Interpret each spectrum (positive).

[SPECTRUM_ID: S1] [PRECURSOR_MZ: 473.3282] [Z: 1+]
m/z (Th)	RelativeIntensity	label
95.0862	0.127	C7H11+
105.0704	0.121	C8H9+
107.0862	0.137	C8H11+
119.0858	0.137	C9H11+
147.1172	0.199	C11H15+
173.1335	0.111	C13H17+
425.3054	0.154	C28H41O3+ loss of CH4O2
437.3073	0.213	C29H41O3+ loss of 2 H2O
455.3184	0.336	C29H43O4+ loss of H2O
473.3275	1.000	precursor
ID: Best ion formula, uncertain: C29H45O5+. (p = 0.80). tR 229 s.

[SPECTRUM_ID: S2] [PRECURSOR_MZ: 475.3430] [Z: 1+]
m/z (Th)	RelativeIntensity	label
119.0860	0.209	C9H11+
145.1013	0.203	C11H13+
173.1327	0.279	C13H17+
175.1481	0.317	C13H19+
191.1436	0.302	C13H19O+
199.1496	0.213	C15H19+
203.1433	0.651	C14H19O+
217.1589	0.205	C15H21O+
457.3336	0.399	C29H45O4+ loss of H2O
475.3434	1.000	precursor
ID: The ion is C29H47O5+. (p = 0.99). tR 246 s.

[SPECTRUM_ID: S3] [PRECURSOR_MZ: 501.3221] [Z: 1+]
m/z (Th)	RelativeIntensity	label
107.0861	0.741	C8H11+
119.0860	0.917	C9H11+
121.1016	0.680	C9H13+
145.1014	0.676	C11H13+
159.1171	0.793	C12H15+
161.1328	0.586	C12H17+
251.1801	0.701	C19H23+
419.2951	0.642	C29H39O2+ loss of CH6O4
437.3063	0.804	C29H41O3+ loss of CH2O2 + H2O
483.3118	1.000	C30H43O5+ loss of H2O
ID: The ion is C30H45O6+. (p = 1.00). tR 252 s.

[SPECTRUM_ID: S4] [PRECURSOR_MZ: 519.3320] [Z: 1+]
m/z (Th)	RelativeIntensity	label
175.1487	0.112	C13H19+
177.1640	0.089	C13H21+
201.1642	0.139	C15H21+
203.1434	0.097	C14H19O+
419.2967	0.078	C29H39O2+
437.3075	0.146	C29H41O3+ loss of CH6O4
455.3169	0.079	C29H43O4+ loss of CH2O2 + H2O
465.2994	0.088
473.3268	0.700	C29H45O5+ loss of CH2O2
483.3111	1.000	C30H43O5+ loss of 2 H2O
ID: The ion is C30H47O7+. (p = 1.00). tR 269 s.

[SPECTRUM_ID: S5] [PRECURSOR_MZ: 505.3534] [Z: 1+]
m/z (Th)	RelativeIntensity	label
163.1483	0.090	C12H19+
173.1326	0.063	C13H17+
177.1643	0.074	C13H21+
187.1485	0.123	C14H19+
191.1433	0.103	C13H19O+
201.1640	0.085	C15H21+
205.1590	0.856	C14H21O+
209.1538	0.079	C13H21O2+
441.3368	0.122	C29H45O3+ loss of CH2O2 + H2O
459.3474	1.000	C29H47O4+ loss of CH2O2
ID: The ion is C30H49O6+. (p = 1.00). tR 274 s.

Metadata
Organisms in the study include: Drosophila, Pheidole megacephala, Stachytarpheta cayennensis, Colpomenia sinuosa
MS platform: Q Exactive
Latitude and longitude as deposited: 21.63 N, 158.04 W
Extract: methanol-water (7:3)
Method: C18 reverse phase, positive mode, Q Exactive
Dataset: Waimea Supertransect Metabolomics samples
